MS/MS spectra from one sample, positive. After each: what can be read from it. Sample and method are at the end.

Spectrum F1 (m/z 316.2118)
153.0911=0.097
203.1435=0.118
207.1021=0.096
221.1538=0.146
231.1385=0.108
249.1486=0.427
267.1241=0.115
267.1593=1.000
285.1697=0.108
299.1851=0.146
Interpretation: The ion is C16H30NO5+. Confidence 1.00. tR 1046 s.
Peak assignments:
  299.1851 C16H27O5+ (loss of NH3)
  285.1697 C15H25O5+ (loss of CH5N)
  267.1593 C15H23O4+ (loss of CH7NO)
  249.1486 C15H21O3+ (loss of CH9NO2)
  231.1385 C15H19O2+ (loss of CH11NO3)
  221.1538 C14H21O2+ (loss of C2H9NO3)
  203.1435 C14H19O+
  153.0911 C9H13O2+

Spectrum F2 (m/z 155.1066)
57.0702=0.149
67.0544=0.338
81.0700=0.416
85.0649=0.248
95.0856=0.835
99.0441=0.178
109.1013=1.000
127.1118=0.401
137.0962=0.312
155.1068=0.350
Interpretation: The ion is C9H15O2+. Confidence 1.00. tR 1047 s.
Peak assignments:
  155.1068 C9H15O2+ precursor
  137.0962 C9H13O+ (loss of H2O)
  127.1118 C8H15O+ (loss of CO)
  109.1013 C8H13+ (loss of CH2O2)
  99.0441 C5H7O2+ (loss of C4H8)
  95.0856 C7H11+ (loss of C2H4O2)
  85.0649 C5H9O+ (loss of C4H6O)
  81.0700 C6H9+ (loss of C3H6O2)
  67.0544 C5H7+ (loss of C4H8O2)
  57.0702 C4H9+ (loss of C5H6O2)

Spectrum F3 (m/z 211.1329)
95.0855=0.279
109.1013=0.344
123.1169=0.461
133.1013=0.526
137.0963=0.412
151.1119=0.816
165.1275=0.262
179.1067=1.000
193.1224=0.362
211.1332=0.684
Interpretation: Level 3: related to the [M+H]+ ion of Methyl jasmonate, CCC=CCC1C(=O)CCC1CC(=O)OC, with -CH2 (-14.0157 Da). 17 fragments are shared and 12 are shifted. Likely C12H18O3, observed as [M+H]+. Treat the relationship as a lead only. tR 1047 s.
Peak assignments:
  211.1332 C12H19O3+ precursor
  193.1224 C12H17O2+ (loss of H2O)
  179.1067 C11H15O2+ (loss of CH4O)
  165.1275 C11H17O+ (loss of CH2O2)
  151.1119 C10H15O+ (loss of C2H4O2)
  137.0963 C9H13O+ (loss of C3H6O2)
  133.1013 C10H13+ (loss of C2H6O3)
  123.1169 C9H15+ (loss of C3H4O3)
  109.1013 C8H13+
  95.0855 C7H11+

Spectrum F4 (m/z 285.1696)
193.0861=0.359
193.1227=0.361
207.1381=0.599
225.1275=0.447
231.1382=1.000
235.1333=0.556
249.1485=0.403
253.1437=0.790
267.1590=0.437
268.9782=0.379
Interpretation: The ion is C15H25O5+. Confidence 1.00. tR 1047 s.
Peak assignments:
  267.1590 C15H23O4+ (loss of H2O)
  253.1437 C14H21O4+ (loss of CH4O)
  249.1485 C15H21O3+ (loss of 2 H2O)
  235.1333 C14H19O3+ (loss of CH6O2)
  231.1382 C15H19O2+ (loss of 3 H2O)
  207.1381 C13H19O2+ (loss of C2H6O3)
  193.1227 C12H17O2+ (loss of C3H8O3)

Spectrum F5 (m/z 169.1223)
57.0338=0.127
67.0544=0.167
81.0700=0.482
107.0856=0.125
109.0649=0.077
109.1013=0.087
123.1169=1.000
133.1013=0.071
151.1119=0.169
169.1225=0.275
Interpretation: The ion is C10H17O2+. May be an in-source fragment. Confidence 1.00. tR 1048 s.
Peak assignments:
  169.1225 C10H17O2+ precursor
  151.1119 C10H15O+ (loss of H2O)
  133.1013 C10H13+ (loss of 2 H2O)
  123.1169 C9H15+ (loss of CH2O2)
  109.1013 C8H13+ (loss of C2H4O2)
  109.0649 C7H9O+ (loss of C3H8O)
  107.0856 C8H11+ (loss of C2H6O2)
  81.0700 C6H9+ (loss of C4H8O2)
  67.0544 C5H7+
  57.0338 C3H5O+

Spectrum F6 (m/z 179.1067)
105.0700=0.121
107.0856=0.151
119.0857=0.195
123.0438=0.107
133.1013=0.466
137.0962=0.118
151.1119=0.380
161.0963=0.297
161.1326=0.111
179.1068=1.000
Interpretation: The ion is C11H15O2+. Confidence 1.00. tR 1049 s.
Peak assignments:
  179.1068 C11H15O2+ precursor
  161.0963 C11H13O+ (loss of H2O)
  151.1119 C10H15O+ (loss of CO)
  137.0962 C9H13O+ (loss of C2H2O)
  133.1013 C10H13+ (loss of CH2O2)
  123.0438 C7H7O2+ (loss of C4H8)
  119.0857 C9H11+ (loss of C2H4O2)
  107.0856 C8H11+ (loss of C3H4O2)
  105.0700 C8H9+ (loss of C3H6O2)

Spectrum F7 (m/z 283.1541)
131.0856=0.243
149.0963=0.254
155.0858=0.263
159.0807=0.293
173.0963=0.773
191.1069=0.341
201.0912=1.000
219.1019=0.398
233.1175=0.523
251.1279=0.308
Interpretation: C15H23O5+; most likely C15H22O5 as [M+H]+. No structure assigned. Confidence 0.86. tR 1050 s.
Peak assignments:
  251.1279 C14H19O4+ (loss of CH4O)
  233.1175 C14H17O3+ (loss of CH6O2)
  219.1019 C13H15O3+ (loss of C2H8O2)
  201.0912 C13H13O2+ (loss of C2H10O3)
  191.1069 C12H15O2+ (loss of C3H8O3)
  173.0963 C12H13O+
  155.0858 C12H11+
  149.0963 C10H13O+
  131.0856 C10H11+

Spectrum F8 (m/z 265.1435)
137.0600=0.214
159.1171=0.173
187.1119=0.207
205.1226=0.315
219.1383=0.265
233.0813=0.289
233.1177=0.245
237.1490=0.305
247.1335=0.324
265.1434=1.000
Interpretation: The ion is C15H21O4+. Confidence 1.00. tR 1050 s.
Peak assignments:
  265.1434 C15H21O4+ precursor
  247.1335 C15H19O3+ (loss of H2O)
  237.1490 C14H21O3+ (loss of CO)
  233.1177 C14H17O3+ (loss of CH4O)
  219.1383 C14H19O2+ (loss of CH2O2)
  205.1226 C13H17O2+ (loss of C2H4O2)
  187.1119 C13H15O+ (loss of C2H6O3)
  159.1171 C12H15+
  137.0600 C8H9O2+

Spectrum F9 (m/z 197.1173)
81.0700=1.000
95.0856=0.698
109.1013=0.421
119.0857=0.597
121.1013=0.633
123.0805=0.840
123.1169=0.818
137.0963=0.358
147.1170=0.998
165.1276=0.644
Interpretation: The ion is C11H17O3+. Confidence 1.00. tR 1052 s.
Peak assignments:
  137.0963 C9H13O+ (loss of C2H4O2)
  123.1169 C9H15+ (loss of C2H2O3)
  123.0805 C8H11O+ (loss of C3H6O2)
  121.1013 C9H13+ (loss of C2H4O3)
  119.0857 C9H11+ (loss of C2H6O3)
  109.1013 C8H13+ (loss of C3H4O3)
  95.0856 C7H11+
  81.0700 C6H9+

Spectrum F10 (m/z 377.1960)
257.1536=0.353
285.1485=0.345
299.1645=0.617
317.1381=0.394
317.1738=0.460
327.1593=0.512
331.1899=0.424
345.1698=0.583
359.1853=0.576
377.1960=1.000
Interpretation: The ion is C21H29O6+. Confidence 1.00. tR 1052 s.
Peak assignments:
  377.1960 C21H29O6+ precursor
  359.1853 C21H27O5+ (loss of H2O)
  345.1698 C20H25O5+ (loss of CH4O)
  331.1899 C20H27O4+ (loss of CH2O2)
  327.1593 C20H23O4+ (loss of CH6O2)
  317.1381 C18H21O5+ (loss of C3H8O)
  299.1645 C19H23O3+ (loss of C2H6O3)
  285.1485 C18H21O3+ (loss of C3H8O3)
  257.1536 C17H21O2+

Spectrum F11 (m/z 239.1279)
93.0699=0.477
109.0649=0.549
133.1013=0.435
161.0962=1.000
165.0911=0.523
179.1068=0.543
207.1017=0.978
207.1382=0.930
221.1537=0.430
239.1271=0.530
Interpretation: The ion is C13H19O4+. Confidence 0.99. tR 1053 s.
Peak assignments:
  239.1271 C13H19O4+ precursor
  207.1017 C12H15O3+ (loss of CH4O)
  179.1068 C11H15O2+ (loss of C2H4O2)
  165.0911 C10H13O2+ (loss of C3H6O2)
  161.0962 C11H13O+ (loss of C2H6O3)
  133.1013 C10H13+
  109.0649 C7H9O+
  93.0699 C7H9+

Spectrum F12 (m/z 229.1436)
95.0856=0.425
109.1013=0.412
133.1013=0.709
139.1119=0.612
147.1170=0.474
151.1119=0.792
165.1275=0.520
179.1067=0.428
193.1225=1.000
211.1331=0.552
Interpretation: C12H21O4+; most likely C12H20O4 as [M+H]+. No structure assigned. Confidence 0.77. tR 1054 s.
Peak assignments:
  211.1331 C12H19O3+ (loss of H2O)
  193.1225 C12H17O2+ (loss of 2 H2O)
  179.1067 C11H15O2+ (loss of CH6O2)
  165.1275 C11H17O+ (loss of CH2O2 + H2O)
  151.1119 C10H15O+ (loss of C2H6O3)
  147.1170 C11H15+ (loss of CH6O4)
  139.1119 C9H15O+ (loss of C3H6O3)
  133.1013 C10H13+ (loss of C2H8O4)
  109.1013 C8H13+
  95.0856 C7H11+

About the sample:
Listed for the study as a whole: Synechococcus, environmental samples
MS platform: Q Exactive HF
Preparation in this study: Extracts analysed by reversed-phase LC-MS/MS on a Q Exactive HF in positive mode; triplicate injections.
Run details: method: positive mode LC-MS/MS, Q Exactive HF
Data set: DOM Interlab-LCMS 2021 - Lab24
Keywords: InterLab Study, DOM
